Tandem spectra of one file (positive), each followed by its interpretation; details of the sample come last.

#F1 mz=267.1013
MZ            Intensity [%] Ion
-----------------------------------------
203.058       7
221.096       43            C16H13O+ (loss of CH2O2)
225.091       32            C15H13O2+ (loss of C2H2O)
249.091       47            C17H13O2+ (loss of H2O)
267.101       100           C17H15O3+ (precursor)
Assignment: Ion formula C17H15O3+; adduct and structure open. RT = 205 s

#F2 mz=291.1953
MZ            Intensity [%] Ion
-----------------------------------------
67.055        7             C5H7+
69.070        10            C5H9+
79.054        7             C6H7+
83.086        5             C6H11+
91.054        9             C7H7+
91.912        5
93.070        17            C7H9+
95.086        22            C7H11+
105.070       18            C8H9+
107.086       16            C8H11+
117.070       6             C9H9+
119.085       19            C9H11+
121.065       9             C8H9O+
121.102       7             C9H13+
123.080       5             C8H11O+
131.086       19            C10H11+
135.081       16            C9H11O+
145.101       7             C11H13+
147.080       40            C10H11O+
149.097       9             C10H13O+
157.102       5
159.117       6             C12H15+
161.096       18            C11H13O+
166.087       8
255.176       5
269.123       10
273.185       33            C18H25O2+ (loss of H2O)
291.195       100           C18H27O3+ (precursor)
Assignment: Ion formula C18H27O3+; adduct and structure open. RT = 214 s.
Chance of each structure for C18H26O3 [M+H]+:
CCC=CC=C1C(=O)C=CC1CCCCCCCC(=O)O (0.09)
CCC1C=CC(=O)C1=CC=CCCCCCCCC(=O)O (0.04)
something else (0.87)

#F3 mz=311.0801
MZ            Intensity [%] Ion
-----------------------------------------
68.050        7
92.049        7             C6H6N+
108.044       41            C6H6NO+
127.050       3             C5H7N2O2+
154.061       4             C6H8N3O2+
155.069       6
156.011       73            C6H6NO2S+
156.077       94            C6H10N3O2+
157.015       2
157.080       2
173.058       4
218.023       12            C6H8N3O4S+ (loss of C6H7N)
230.079       3
245.103       18            C12H13N4O2+ (loss of H2O2S)
311.080       100           C12H15N4O4S+ (precursor)
Assignment: C12H14N4O4S, seen as [M+H]+. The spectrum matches Sulfadimethoxine, COc1cc(NS(=O)(=O)c2ccc(N)cc2)nc(OC)n1 (MSI level 2). Ambiguous: Sulfadoxine (COc1ncnc(NS(=O)(=O)c2ccc(N)cc2)c1OC) fits too. Compound class: Benzenoids > Benzene and substituted derivatives. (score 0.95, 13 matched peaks). RT = 218 s

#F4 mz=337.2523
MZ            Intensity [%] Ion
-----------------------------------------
81.070        5             C6H9+
85.065        6             C5H9O+
119.086       2
157.101       5             C12H13+
171.117       7             C13H15+
183.117       7             C14H15+
199.148       4
209.133       100           C16H17+
210.134       7
211.148       4
223.148       5             C17H19+
227.143       45            C16H19O+
237.164       5             C18H21+
263.179       2
293.227       6             C22H29+ (loss of C2H4O)
319.242       45            C24H31+ (loss of H2O)
320.246       5
337.253       67            C24H33O+ (precursor)
Assignment: Best ion formula, uncertain: C24H33O+. RT = 216 s

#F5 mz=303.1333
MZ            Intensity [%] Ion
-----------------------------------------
124.076       25            C7H10NO+
137.024       2
138.091       4
148.076       2
149.079       4
180.102       100           C10H14NO2+
181.105       4
243.112       2
257.129       23            C15H17N2O2+ (loss of CH2O2)
285.122       10            C16H17N2O3+ (loss of H2O)
303.133       5             C16H19N2O4+ (precursor)
Assignment: C16H19N2O4+; most likely C16H18N2O4 as [M+H]+. No structure assigned. RT = 216 s.
Chance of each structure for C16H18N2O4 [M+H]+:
C=CC1=C(C)C(=CC2=C(C)C(CCC(=O)O)C(=O)N2)NC1=O (0.17)
something else (0.83)

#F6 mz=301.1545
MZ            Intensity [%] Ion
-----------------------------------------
98.924        2
105.069       2
124.076       14            C7H10NO+
135.068       2
148.076       100           C9H10NO+
149.083       2
161.981       2
227.118       2
241.097       3
255.112       24            C15H15N2O2+ (loss of C2H6O)
259.143       3
273.160       12            C16H21N2O2+ (loss of CO)
283.107       4
301.154       10            C17H21N2O3+ (precursor)
Assignment: Ion formula C17H21N2O3+; adduct and structure open. RT = 217 s

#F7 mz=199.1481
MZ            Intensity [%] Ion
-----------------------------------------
74.097        20
75.079        2
100.076       3
111.949       2
119.086       3             C9H11+ (loss of C6H8)
142.077       3
143.086       13            C11H11+ (loss of C4H8)
157.101       37            C12H13+ (loss of C3H6)
170.110       2
171.117       18            C13H15+ (loss of C2H4)
184.124       4             C14H16+•
199.148       100           C15H19+ (precursor)
Assignment: Ion formula C15H19+; adduct and structure open. RT = 215 s

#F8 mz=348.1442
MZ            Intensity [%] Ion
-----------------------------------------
221.096       5             C16H13O+
225.091       2
249.092       13            C17H13O2+ (loss of CH9NO4)
267.102       33            C17H15O3+ (loss of CH7NO3)
277.085       2
295.096       100           C18H15O4+ (loss of 2 H2O + NH3)
296.099       7
313.105       8             C18H17O5+ (loss of H2O + NH3)
Assignment: Ion formula C18H22NO6+; adduct and structure open. RT = 204 s

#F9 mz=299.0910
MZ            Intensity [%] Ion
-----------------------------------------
68.027        2
107.049       100           C7H7O+
108.052       2
187.039       4
190.054       2
193.050       6             C10H9O4+
204.027       2
239.071       20            C15H11O3+ (loss of C2H4O2)
240.893       2
253.086       21            C16H13O3+ (loss of CH2O2)
281.081       13            C17H13O4+ (loss of H2O)
299.094       3             C17H15O5+ (precursor)
Assignment: Ion formula C17H15O5+; adduct and structure open. RT = 210 s

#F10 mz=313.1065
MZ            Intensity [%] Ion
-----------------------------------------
84.081        2
107.049       3
179.086       2
207.081       5             C15H11O+
211.076       5             C14H11O2+
221.096       14            C16H13O+ (loss of C2H4O4)
223.075       2
225.091       30            C15H13O2+ (loss of C3H4O3)
239.107       3
249.091       27            C17H13O2+ (loss of CH2O2 + H2O)
253.086       55            C16H13O3+ (loss of C2H4O2)
254.090       3
267.101       56            C17H15O3+ (loss of CH2O2)
268.105       4
271.095       4             C16H15O4+ (loss of C2H2O)
277.085       10            C18H13O3+ (loss of 2 H2O)
295.096       100           C18H15O4+ (loss of H2O)
296.099       8
313.107       50            C18H17O5+ (precursor)
Assignment: C18H17O5+; most likely C18H16O5 as [M+H]+. No structure assigned. RT = 204 s

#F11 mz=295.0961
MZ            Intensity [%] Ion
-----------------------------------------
107.049       2             C7H7O+
145.065       1
173.060       1
179.086       1
193.102       1
197.096       1
207.080       3             C15H11O+ (loss of C3H4O3)
210.068       1
211.075       1
221.096       14            C16H13O+ (loss of C2H2O3)
222.100       1
225.091       12            C15H13O2+ (loss of C3H2O2)
239.107       2             C16H15O2+ (loss of C2O2)
249.091       21            C17H13O2+ (loss of CH2O2)
250.094       1
253.086       11            C16H13O3+ (loss of C2H2O)
254.089       1
267.101       41            C17H15O3+ (loss of CO)
268.105       2
277.086       8             C18H13O3+ (loss of H2O)
295.096       100           C18H15O4+ (precursor)
Assignment: Ion formula C18H15O4+; adduct and structure open. RT = 203 s

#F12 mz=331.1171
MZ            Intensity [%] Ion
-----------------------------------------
59.015        6
64.980        6
91.913        14
221.096       12            C16H13O+
225.091       9             C15H13O2+
249.091       29            C17H13O2+ (loss of CH6O4)
253.087       10            C16H13O3+ (loss of C2H6O3)
267.101       50            C17H15O3+ (loss of CH2O2 + H2O)
295.096       100           C18H15O4+ (loss of 2 H2O)
Assignment: C18H19O6+; most likely C18H18O6 as [M+H]+. No structure assigned. RT = 205 s.
Chance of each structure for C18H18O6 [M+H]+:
O=C(O)CCc1ccc(O)c(-c2cc(CCC(=O)O)ccc2O)c1 (0.26)
O=C(O)CCc1ccc(Oc2cc(CCC(=O)O)ccc2O)cc1 (0.08)
something else (0.66)

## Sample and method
Source: Mus musculus
MS platform: Q Exactive
Treatment: heat-killed Mycobacterium vaccae immunization (vs vehicle)
Material: feces
Time: day -1
Latitude and longitude as deposited: 40.10 N, 107.25 W
Strain: C57BL/6N
Setting: chronic disruption of rhythms
Method: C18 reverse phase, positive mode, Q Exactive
Social defeat: SD
Title: ONR Primary - Stool
Tags: GNPS, stool, sleep, metabolomics
Repository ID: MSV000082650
